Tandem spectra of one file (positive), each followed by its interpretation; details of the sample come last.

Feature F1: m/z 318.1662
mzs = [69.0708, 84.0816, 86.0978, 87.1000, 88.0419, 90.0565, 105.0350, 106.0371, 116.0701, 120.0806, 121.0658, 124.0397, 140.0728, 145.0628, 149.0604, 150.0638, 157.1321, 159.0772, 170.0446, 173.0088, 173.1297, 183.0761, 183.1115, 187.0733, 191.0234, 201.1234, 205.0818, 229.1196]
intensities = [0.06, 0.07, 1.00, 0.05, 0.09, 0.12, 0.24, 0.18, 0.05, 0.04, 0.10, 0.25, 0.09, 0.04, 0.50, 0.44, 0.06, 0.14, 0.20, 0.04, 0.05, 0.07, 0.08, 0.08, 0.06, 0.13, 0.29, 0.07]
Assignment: Likely formula C13H23N3O6 ([M+H]+, ion C13H24N3O6+). Elutes at 0.5 min.
Ranked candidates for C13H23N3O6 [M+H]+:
- Ile-Asp-Ala, CCC(C)C(N)C(=O)NC(CC(=O)O)C(=O)NC(C)C(=O)O: 0.30
- Leu-Asp-Ala, CC(C)CC(N)C(=O)NC(CC(=O)O)C(=O)NC(C)C(=O)O: 0.12
- none of these: 0.58
Peak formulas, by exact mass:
- 69.0708: C5H9+
- 84.0816: C5H10N+
- 86.0978: C5H12N+
- 105.0350: C7H5O+
- 116.0701: C5H10NO2+
- 120.0806: C8H10N+
- 121.0658: C8H9O+
- 124.0397: C6H6NO2+
- 149.0604: C9H9O2+
- 159.0772: C6H11N2O3+
- 170.0446: C7H8NO4+
- 173.0088: C6H5O6+
- 173.1297: C8H17N2O2+
- 183.0761: C8H11N2O3+
- 187.0733: C7H11N2O4+
- 201.1234: C9H17N2O3+
- 205.0818: C7H13N2O5+
- 229.1196: C10H17N2O4+ loss of C3H7NO2

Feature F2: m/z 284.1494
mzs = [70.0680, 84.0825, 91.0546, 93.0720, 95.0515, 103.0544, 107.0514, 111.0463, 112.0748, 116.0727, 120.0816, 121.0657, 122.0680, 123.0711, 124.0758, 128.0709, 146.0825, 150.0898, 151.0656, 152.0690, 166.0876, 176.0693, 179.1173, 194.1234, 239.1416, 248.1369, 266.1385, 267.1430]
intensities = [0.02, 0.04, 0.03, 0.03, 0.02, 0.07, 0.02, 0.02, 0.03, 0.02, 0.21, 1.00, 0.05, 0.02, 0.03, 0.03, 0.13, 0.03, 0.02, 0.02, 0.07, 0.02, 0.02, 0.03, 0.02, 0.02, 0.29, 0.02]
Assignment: Likely formula C14H21NO5 ([M+H]+, ion C14H22NO5+). Elutes at 0.5 min.
Ranked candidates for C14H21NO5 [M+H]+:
- OCC1C(O)C(O)C(O)CN1CCc1ccc(O)cc1 (in silico): 0.14
- none of these: 0.86
Peak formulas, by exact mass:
- 103.0544: C8H7+
- 120.0816: C8H10N+
- 121.0657: C8H9O+
- 146.0825: C6H12NO3+
- 166.0876: C9H12NO2+
- 266.1385: C14H20NO4+ loss of H2O

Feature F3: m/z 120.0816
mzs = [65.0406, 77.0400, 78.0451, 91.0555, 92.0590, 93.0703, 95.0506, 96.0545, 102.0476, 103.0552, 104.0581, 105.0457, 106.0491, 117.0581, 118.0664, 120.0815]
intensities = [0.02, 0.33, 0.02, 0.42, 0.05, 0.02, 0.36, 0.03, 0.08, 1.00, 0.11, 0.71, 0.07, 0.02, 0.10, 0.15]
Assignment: The ion is C8H10N+. Elutes at 0.5 min.
Peak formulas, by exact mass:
- 77.0400: C6H5+ loss of C2H5N
- 91.0555: C7H7+ loss of CH3N
- 103.0552: C8H7+ loss of NH3
- 120.0815: precursor

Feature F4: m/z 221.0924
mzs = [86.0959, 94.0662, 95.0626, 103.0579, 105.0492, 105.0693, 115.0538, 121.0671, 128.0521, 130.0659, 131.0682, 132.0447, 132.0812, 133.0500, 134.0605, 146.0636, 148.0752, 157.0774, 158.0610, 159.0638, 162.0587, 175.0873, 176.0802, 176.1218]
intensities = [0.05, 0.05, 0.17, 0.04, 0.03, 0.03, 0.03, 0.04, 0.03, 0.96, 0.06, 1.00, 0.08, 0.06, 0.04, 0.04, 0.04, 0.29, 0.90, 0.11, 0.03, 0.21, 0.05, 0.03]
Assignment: Likely formula C11H12N2O3 ([M+H]+, ion C11H13N2O3+). Elutes at 0.5 min.
Ranked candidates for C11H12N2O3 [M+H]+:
- Oxindolylalanine, NC(CC1C(=O)Nc2ccccc21)C(=O)O: 0.39
- 2-amino-3-(3-hydroxyindol-3-yl)propanoic acid, NC(CC1(O)C=Nc2ccccc21)C(=O)O: 0.05
- 2-(3-amino-2-oxo-3,4-dihydro-1H-quinolin-4-yl)acetic acid, NC1C(=O)Nc2ccccc2C1CC(=O)O: 0.04
- NC1CC2(O)C(O)c3ccccc3N2C1=O (in silico): 0.03
- none of these: 0.49
Peak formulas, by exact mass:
- 94.0662: C6H8N+
- 130.0659: C9H8N+ loss of C2H5NO3
- 132.0447: C8H6NO+ loss of C3H7NO2
- 132.0812: C9H10N+ loss of C2H3NO3
- 134.0605: C8H8NO+ loss of C3H5NO2
- 157.0774: C10H9N2+ loss of CH2O2 + H2O
- 158.0610: C10H8NO+ loss of CH5NO2
- 175.0873: C10H11N2O+ loss of CH2O2

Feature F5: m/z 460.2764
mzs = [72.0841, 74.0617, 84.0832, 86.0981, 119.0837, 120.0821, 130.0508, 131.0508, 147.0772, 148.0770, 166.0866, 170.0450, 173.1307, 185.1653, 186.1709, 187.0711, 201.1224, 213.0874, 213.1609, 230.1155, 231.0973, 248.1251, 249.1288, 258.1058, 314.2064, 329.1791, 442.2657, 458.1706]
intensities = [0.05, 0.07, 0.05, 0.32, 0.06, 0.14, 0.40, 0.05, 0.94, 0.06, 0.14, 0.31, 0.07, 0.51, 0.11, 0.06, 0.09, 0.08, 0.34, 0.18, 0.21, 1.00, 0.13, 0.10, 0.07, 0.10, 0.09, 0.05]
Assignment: Likely formula C20H37N5O7 ([M+H]+, ion C20H38N5O7+). Elutes at 0.6 min.
Peak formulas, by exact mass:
- 120.0821: C8H10N+
- 130.0508: C5H8NO3+
- 147.0772: C5H11N2O3+
- 148.0770: C9H10NO+
- 166.0866: C9H12NO2+
- 170.0450: C7H8NO4+
- 185.1653: C10H21N2O+
- 187.0711: C7H11N2O4+
- 213.0874: C9H13N2O4+
- 213.1609: C11H21N2O2+
- 231.0973: C9H15N2O5+
- 248.1251: C9H18N3O5+
- 258.1058: C5H16N5O7+
- 442.2657: C20H36N5O6+ loss of H2O

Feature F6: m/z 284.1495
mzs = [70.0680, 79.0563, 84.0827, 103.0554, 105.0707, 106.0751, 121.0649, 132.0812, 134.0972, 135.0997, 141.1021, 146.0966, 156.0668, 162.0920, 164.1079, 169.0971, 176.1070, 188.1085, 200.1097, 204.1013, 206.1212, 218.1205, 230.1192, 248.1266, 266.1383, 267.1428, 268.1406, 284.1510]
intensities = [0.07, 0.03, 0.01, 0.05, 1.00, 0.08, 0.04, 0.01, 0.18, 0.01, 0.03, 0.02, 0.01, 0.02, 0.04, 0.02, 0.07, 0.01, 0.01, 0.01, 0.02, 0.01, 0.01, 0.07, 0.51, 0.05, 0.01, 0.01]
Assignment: Likely formula C14H21NO5 ([M+H]+, ion C14H22NO5+). Elutes at 0.7 min.
Ranked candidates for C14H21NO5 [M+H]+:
- 3,4,5,6-tetrahydroxy-2-(2-phenylethylamino)hexanal, O=CC(NCCc1ccccc1)C(O)C(O)C(O)CO: 0.14
- OCC1OC(O)(CNCCc2ccccc2)C(O)C1O (in silico): 0.05
- OC1COC(O)(CNCCc2ccccc2)C(O)C1O (in silico): 0.05
- OCC1(O)OC(CNCCc2ccccc2)C(O)C1O: 0.03
- none of these: 0.73
Peak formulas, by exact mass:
- 103.0554: C8H7+
- 105.0707: C8H9+
- 134.0972: C9H12N+
- 176.1070: C11H14NO+
- 266.1383: C14H20NO4+ loss of H2O
- 284.1510: precursor

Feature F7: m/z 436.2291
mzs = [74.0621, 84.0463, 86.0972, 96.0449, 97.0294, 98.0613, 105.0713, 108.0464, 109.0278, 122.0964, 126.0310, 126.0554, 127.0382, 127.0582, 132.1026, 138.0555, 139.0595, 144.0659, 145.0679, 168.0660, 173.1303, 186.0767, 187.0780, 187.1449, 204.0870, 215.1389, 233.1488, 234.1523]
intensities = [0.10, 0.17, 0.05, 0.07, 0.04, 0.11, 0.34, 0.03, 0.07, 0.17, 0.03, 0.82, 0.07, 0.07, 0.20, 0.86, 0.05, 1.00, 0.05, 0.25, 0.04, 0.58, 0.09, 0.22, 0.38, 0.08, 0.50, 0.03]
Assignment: Likely formula C18H33N3O9 ([M+H]+, ion C18H34N3O9+). Class: Organooxygen compounds. Elutes at 0.7 min.
Ranked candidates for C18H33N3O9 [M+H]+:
- CC(=O)NC1C(OC(C)C(N)C(=O)NC(CC(C)C)C(=O)O)OC(CO)C(O)C1O (in silico): 0.10
- CCC(C)C(NC(=O)C(N)C(C)OC1OC(CO)C(O)C(O)C1NC(C)=O)C(=O)O (in silico): 0.06
- none of these: 0.84
Peak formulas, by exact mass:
- 86.0972: C5H12N+
- 96.0449: C5H6NO+
- 98.0613: C5H8NO+
- 105.0713: C8H9+
- 122.0964: C8H12N+
- 126.0554: C6H8NO2+
- 132.1026: C6H14NO2+
- 138.0555: C7H8NO2+
- 144.0659: C6H10NO3+
- 168.0660: C8H10NO3+
- 186.0767: C8H12NO4+
- 187.1449: C9H19N2O2+
- 204.0870: C8H14NO5+
- 215.1389: C10H19N2O3+
- 233.1488: C10H21N2O4+

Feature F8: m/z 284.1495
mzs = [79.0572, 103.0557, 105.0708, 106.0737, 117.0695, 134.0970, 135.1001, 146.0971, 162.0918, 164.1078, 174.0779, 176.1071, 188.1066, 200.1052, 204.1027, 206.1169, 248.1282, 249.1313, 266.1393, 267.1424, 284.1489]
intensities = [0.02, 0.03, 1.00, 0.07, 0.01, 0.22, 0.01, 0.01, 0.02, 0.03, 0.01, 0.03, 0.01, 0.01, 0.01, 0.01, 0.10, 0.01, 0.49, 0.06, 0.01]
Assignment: Likely formula C14H21NO5 ([M+H]+, ion C14H22NO5+). Elutes at 0.7 min.
Ranked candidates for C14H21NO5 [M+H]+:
- 3,4,5,6-tetrahydroxy-2-(2-phenylethylamino)hexanal, O=CC(NCCc1ccccc1)C(O)C(O)C(O)CO: 0.14
- OCC1OC(O)(CNCCc2ccccc2)C(O)C1O (in silico): 0.05
- OC1COC(O)(CNCCc2ccccc2)C(O)C1O (in silico): 0.05
- OCC1(O)OC(CNCCc2ccccc2)C(O)C1O: 0.03
- none of these: 0.73
Peak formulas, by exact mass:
- 105.0708: C8H9+
- 134.0970: C9H12N+
- 248.1282: C14H18NO3+ loss of 2 H2O
- 266.1393: C14H20NO4+ loss of H2O
- 284.1489: precursor

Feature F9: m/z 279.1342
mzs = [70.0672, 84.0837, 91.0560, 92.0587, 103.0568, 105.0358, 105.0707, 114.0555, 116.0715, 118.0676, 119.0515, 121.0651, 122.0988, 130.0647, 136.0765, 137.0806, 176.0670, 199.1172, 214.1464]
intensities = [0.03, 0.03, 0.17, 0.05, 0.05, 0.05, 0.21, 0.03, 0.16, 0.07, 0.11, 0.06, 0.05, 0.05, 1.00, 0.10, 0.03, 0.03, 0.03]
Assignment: C14H18N2O4, [M+H]+: tyrosyl-proline or an isomer (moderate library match). NC(Cc1ccc(O)cc1)C(=O)N1CCCC1C(=O)O. Compound class: Carboxylic acids and derivatives. Elutes at 0.7 min.
Peak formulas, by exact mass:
- 114.0555: C5H8NO2+
- 116.0715: C5H10NO2+
- 121.0651: C8H9O+
- 136.0765: C8H10NO+

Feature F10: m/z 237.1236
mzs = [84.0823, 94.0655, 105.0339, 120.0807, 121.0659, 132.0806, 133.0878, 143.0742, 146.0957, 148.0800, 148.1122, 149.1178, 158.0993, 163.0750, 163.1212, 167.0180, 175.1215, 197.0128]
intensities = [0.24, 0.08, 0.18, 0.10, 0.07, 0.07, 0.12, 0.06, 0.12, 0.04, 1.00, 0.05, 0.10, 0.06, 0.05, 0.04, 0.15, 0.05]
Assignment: The ion is C12H17N2O3+. Elutes at 0.8 min.
Peak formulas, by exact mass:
- 94.0655: C6H8N+
- 105.0339: C7H5O+
- 120.0807: C8H10N+
- 121.0659: C8H9O+
- 132.0806: C9H10N+
- 146.0957: C10H12N+ loss of C2H5NO3
- 148.1122: C10H14N+ loss of C2H3NO3
- 163.0750: C10H11O2+ loss of C2H6N2O

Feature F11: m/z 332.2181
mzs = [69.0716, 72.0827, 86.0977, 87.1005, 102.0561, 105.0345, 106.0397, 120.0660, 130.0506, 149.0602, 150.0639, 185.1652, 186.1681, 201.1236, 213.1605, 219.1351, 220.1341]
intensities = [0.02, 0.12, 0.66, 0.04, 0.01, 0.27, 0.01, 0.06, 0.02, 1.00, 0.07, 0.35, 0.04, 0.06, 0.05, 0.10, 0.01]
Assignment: Likely formula C15H29N3O5 ([M+H]+, ion C15H30N3O5+). Elutes at 0.8 min.
Peak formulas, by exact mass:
- 86.0977: C5H12N+
- 105.0345: C7H5O+
- 120.0660: C4H10NO3+
- 149.0602: C9H9O2+
- 185.1652: C10H21N2O+
- 201.1236: C9H17N2O3+
- 213.1605: C11H21N2O2+
- 219.1351: C9H19N2O4+

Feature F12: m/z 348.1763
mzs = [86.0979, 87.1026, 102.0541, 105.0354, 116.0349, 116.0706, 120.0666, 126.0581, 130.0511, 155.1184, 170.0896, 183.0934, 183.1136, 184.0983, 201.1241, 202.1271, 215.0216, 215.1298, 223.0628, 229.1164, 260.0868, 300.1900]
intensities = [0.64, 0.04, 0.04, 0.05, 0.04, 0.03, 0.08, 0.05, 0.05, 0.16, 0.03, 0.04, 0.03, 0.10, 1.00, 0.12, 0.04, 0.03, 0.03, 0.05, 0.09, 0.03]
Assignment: Likely formula C14H25N3O7 ([M+H]+, ion C14H26N3O7+). Elutes at 0.8 min.
Ranked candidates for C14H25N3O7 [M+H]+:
- Asp-Leu-Thr, CC(C)CC(NC(=O)C(N)CC(=O)O)C(=O)NC(C(=O)O)C(C)O: 0.20
- Asp-Ile-Thr, CCC(C)C(NC(=O)C(N)CC(=O)O)C(=O)NC(C(=O)O)C(C)O: 0.13
- none of these: 0.67
Peak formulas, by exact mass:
- 86.0979: C5H12N+
- 120.0666: C4H10NO3+
- 130.0511: C5H8NO3+
- 155.1184: C8H15N2O+
- 184.0983: C9H14NO3+
- 201.1241: C9H17N2O3+
- 260.0868: C9H14N3O6+ loss of C5H12O

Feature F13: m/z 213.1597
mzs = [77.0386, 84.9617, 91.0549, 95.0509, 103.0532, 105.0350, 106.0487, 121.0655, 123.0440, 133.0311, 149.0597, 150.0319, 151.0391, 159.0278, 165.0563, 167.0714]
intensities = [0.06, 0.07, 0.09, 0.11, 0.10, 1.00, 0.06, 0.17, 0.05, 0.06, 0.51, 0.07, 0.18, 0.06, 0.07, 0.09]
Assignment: The ion is C11H21N2O2+. Another ion of the same compound would help confirm this. Elutes at 0.8 min.
Peak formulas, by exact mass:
- 77.0386: C6H5+
- 91.0549: C7H7+
- 105.0350: C7H5O+
- 121.0655: C8H9O+ loss of C3H12N2O

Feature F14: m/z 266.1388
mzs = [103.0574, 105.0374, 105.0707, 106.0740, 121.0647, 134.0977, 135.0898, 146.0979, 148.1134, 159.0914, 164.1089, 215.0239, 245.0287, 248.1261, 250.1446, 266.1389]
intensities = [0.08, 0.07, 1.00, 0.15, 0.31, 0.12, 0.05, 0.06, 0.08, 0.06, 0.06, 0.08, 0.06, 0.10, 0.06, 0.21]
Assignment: The ion is C14H20NO4+. Elutes at 0.9 min.
Peak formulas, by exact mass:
- 105.0707: C8H9+
- 121.0647: C8H9O+
- 134.0977: C9H12N+
- 146.0979: C10H12N+
- 148.1134: C10H14N+
- 266.1389: precursor

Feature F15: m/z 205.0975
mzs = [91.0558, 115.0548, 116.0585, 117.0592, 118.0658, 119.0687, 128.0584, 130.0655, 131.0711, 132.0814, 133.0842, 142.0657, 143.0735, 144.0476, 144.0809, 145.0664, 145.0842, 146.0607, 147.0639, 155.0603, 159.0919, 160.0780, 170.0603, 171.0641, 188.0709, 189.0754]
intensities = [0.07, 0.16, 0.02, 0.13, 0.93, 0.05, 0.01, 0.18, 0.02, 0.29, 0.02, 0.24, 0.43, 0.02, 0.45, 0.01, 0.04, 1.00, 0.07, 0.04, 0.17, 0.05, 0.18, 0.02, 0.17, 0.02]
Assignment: Neutral formula C11H12N2O2 ([M+H]+); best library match Tryptophan, SMILES NC(Cc1c[nH]c2ccccc12)C(=O)O. Regioisomers cannot be ruled out by MS2. Elutes at 0.9 min.
Peak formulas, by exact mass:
- 115.0548: C9H7+ loss of C2H6N2O2
- 118.0658: C8H8N+ (piece *c1c[nH]c2ccccc12)
- 130.0655: C9H8N+ indolylmethyl (quinolinium)
- 132.0814: C9H10N+ (piece *Cc1c[nH]c2ccccc12)
- 142.0657: C10H8N+ loss of CH5NO2
- 143.0735: C10H9N+•
- 144.0809: C10H10N+ loss of CH3NO2
- 146.0607: C9H8NO+ loss of C2H5NO
- 159.0919: C10H11N2+ tryptophan immonium
- 170.0603: C11H8NO+ loss of H2O + NH3
- 188.0709: C11H10NO2+ loss of NH3

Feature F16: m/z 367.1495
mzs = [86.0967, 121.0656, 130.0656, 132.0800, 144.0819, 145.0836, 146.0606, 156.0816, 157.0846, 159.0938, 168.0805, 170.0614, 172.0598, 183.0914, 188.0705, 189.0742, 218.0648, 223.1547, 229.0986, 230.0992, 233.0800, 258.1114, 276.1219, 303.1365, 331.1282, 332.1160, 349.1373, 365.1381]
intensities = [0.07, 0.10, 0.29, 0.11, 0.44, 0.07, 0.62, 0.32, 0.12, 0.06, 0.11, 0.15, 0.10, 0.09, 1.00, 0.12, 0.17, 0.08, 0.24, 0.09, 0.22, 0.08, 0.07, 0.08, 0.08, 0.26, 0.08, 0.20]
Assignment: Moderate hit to 1-beta-D-Glucopyranosyl-L-tryptophan, NC(Cc1cn(C2OC(CO)C(O)C(O)C2O)c2ccccc12)C(=O)O; C17H22N2O7 as [M+H]+. The formula is firmer than the structure. Elutes at 0.9 min.
Peak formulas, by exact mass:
- 130.0656: C9H8N+
- 144.0819: C10H10N+
- 146.0606: C9H8NO+
- 156.0816: C11H10N+
- 168.0805: C12H10N+
- 170.0614: C11H8NO+
- 172.0598: C7H10NO4+
- 183.0914: C12H11N2+
- 188.0705: C11H10NO2+
- 229.0986: C13H13N2O2+
- 303.1365: C16H19N2O4+ loss of CH2O2 + H2O
- 332.1160: C17H18NO6+ loss of H2O + NH3

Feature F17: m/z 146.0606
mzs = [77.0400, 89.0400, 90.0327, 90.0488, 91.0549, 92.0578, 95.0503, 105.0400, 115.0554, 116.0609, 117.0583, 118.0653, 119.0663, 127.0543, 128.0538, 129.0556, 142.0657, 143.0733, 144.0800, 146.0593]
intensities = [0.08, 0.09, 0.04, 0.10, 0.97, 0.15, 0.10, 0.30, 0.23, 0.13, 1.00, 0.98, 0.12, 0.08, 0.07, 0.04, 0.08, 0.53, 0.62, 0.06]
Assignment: The ion is C9H8NO+. Class: Indoles and derivatives. Possibly formed in the source. Elutes at 0.9 min.
Peak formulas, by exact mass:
- 77.0400: C6H5+ loss of C3H3NO
- 89.0400: C7H5+ loss of C2H3NO
- 91.0549: C7H7+ loss of C2HNO
- 117.0583: C8H7N+•
- 118.0653: C8H8N+ loss of CO
- 146.0593: precursor

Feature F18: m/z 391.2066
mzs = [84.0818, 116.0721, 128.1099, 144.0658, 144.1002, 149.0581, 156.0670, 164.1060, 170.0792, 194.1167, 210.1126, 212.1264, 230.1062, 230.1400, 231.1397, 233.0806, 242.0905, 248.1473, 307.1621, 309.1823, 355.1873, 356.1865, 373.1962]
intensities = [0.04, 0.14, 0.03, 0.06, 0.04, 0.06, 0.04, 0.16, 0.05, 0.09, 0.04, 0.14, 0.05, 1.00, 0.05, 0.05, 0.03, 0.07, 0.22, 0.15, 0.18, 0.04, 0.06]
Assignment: Likely formula C17H30N2O8 ([M+H]+, ion C17H31N2O8+). Class: Carboxylic acids and derivatives. Elutes at 1.2 min.
Ranked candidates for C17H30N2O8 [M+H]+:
- CC(C)CC(NCC(=O)C(O)C(O)C(O)CO)C(=O)N1CCCC1C(=O)O (in silico): 0.17
- CCC(C)C(NCC(=O)C(O)C(O)C(O)CO)C(=O)N1CCCC1C(=O)O (in silico): 0.03
- none of these: 0.80
Peak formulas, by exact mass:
- 84.0818: C5H10N+
- 116.0721: C5H10NO2+
- 144.0658: C6H10NO3+
- 156.0670: C7H10NO3+
- 194.1167: C11H16NO2+
- 210.1126: C11H16NO3+
- 230.1400: C11H20NO4+
- 231.1397: C15H19O2+
- 309.1823: C16H25N2O4+ loss of CH6O4
- 355.1873: C17H27N2O6+ loss of 2 H2O
- 373.1962: C17H29N2O7+ loss of H2O

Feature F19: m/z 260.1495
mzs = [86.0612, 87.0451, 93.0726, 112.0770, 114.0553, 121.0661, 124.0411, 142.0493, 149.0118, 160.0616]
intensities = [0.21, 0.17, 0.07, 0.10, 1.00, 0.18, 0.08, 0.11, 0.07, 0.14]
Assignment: The ion is C12H22NO5+. Elutes at 1.2 min.
Peak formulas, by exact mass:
- 86.0612: C4H8NO+
- 87.0451: C4H7O2+
- 112.0770: C6H10NO+
- 114.0553: C5H8NO2+
- 121.0661: C8H9O+
- 142.0493: C6H8NO3+
- 160.0616: C6H10NO4+

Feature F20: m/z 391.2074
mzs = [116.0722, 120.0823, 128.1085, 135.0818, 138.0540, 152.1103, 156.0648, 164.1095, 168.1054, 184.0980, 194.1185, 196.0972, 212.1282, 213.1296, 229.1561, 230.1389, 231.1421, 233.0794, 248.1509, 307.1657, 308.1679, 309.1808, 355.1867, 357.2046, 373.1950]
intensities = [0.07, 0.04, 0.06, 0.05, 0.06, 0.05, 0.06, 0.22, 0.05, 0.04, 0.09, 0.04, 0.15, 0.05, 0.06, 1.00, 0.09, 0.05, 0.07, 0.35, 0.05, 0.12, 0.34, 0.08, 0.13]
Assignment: Likely formula C17H30N2O8 ([M+H]+, ion C17H31N2O8+). Class: Carboxylic acids and derivatives. Elutes at 1.2 min.
Ranked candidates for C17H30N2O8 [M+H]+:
- CC(C)CC(NCC(=O)C(O)C(O)C(O)CO)C(=O)N1CCCC1C(=O)O (in silico): 0.17
- CCC(C)C(NCC(=O)C(O)C(O)C(O)CO)C(=O)N1CCCC1C(=O)O (in silico): 0.03
- none of these: 0.80
Peak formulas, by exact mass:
- 116.0722: C5H10NO2+
- 120.0823: C8H10N+
- 128.1085: C7H14NO+
- 135.0818: C9H11O+
- 184.0980: C9H14NO3+
- 194.1185: C11H16NO2+
- 196.0972: C10H14NO3+
- 212.1282: C11H18NO3+
- 229.1561: C11H21N2O3+
- 230.1389: C11H20NO4+
- 248.1509: C11H22NO5+
- 307.1657: C16H23N2O4+ loss of CH8O4
- 309.1808: C16H25N2O4+ loss of CH6O4
- 355.1867: C17H27N2O6+ loss of 2 H2O

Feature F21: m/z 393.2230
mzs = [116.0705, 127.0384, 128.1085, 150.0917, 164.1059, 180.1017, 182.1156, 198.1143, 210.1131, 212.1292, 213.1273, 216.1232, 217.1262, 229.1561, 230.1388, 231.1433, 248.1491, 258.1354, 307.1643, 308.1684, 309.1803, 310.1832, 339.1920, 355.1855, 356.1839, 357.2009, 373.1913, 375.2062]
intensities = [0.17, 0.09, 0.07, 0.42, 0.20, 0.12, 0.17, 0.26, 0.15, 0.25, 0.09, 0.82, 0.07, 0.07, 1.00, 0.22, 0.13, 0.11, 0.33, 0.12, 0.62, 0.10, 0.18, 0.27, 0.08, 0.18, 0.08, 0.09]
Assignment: Likely formula C17H32N2O8 ([M+H]+, ion C17H33N2O8+). Class: Carboxylic acids and derivatives. Elutes at 1.4 min.
Peak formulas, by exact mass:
- 116.0705: C5H10NO2+
- 127.0384: C6H7O3+
- 128.1085: C7H14NO+
- 150.0917: C9H12NO+
- 180.1017: C10H14NO2+
- 198.1143: C10H16NO3+
- 210.1131: C11H16NO3+
- 212.1292: C11H18NO3+
- 213.1273: C15H17O+
- 216.1232: C10H18NO4+
- 229.1561: C11H21N2O3+
- 230.1388: C11H20NO4+
- 248.1491: C11H22NO5+
- 258.1354: C12H20NO5+
- 309.1803: C16H25N2O4+ loss of CH8O4
- 339.1920: C17H27N2O5+ loss of 3 H2O
- 357.2009: C17H29N2O6+ loss of 2 H2O

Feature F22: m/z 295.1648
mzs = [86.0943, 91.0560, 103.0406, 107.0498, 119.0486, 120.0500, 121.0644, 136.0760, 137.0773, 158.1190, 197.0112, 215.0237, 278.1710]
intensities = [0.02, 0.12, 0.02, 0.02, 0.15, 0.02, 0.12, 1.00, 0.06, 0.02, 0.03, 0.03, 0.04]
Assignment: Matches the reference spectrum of H-Tyr-Leu-OH. Formula C15H22N2O4, ion [M+H]+, structure CC(C)CC(NC(=O)C(N)Cc1ccc(O)cc1)C(=O)O. Alternative with the same formula: H-Tyr-Ile-OH (CCC(C)C(NC(=O)C(N)Cc1ccc(O)cc1)C(=O)O). Elutes at 2.1 min.
Peak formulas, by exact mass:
- 119.0486: C8H7O+
- 121.0644: C8H9O+
- 136.0760: C8H10NO+

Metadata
Sample origin: Homo sapiens
Acquired on: maXis
Preparation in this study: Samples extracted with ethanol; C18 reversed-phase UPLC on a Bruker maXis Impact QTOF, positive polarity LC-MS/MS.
Clinical group: healthy late preterm infant
Material: feces
Method: C18 RP-UPLC maXis Impact positive mode
MassIVE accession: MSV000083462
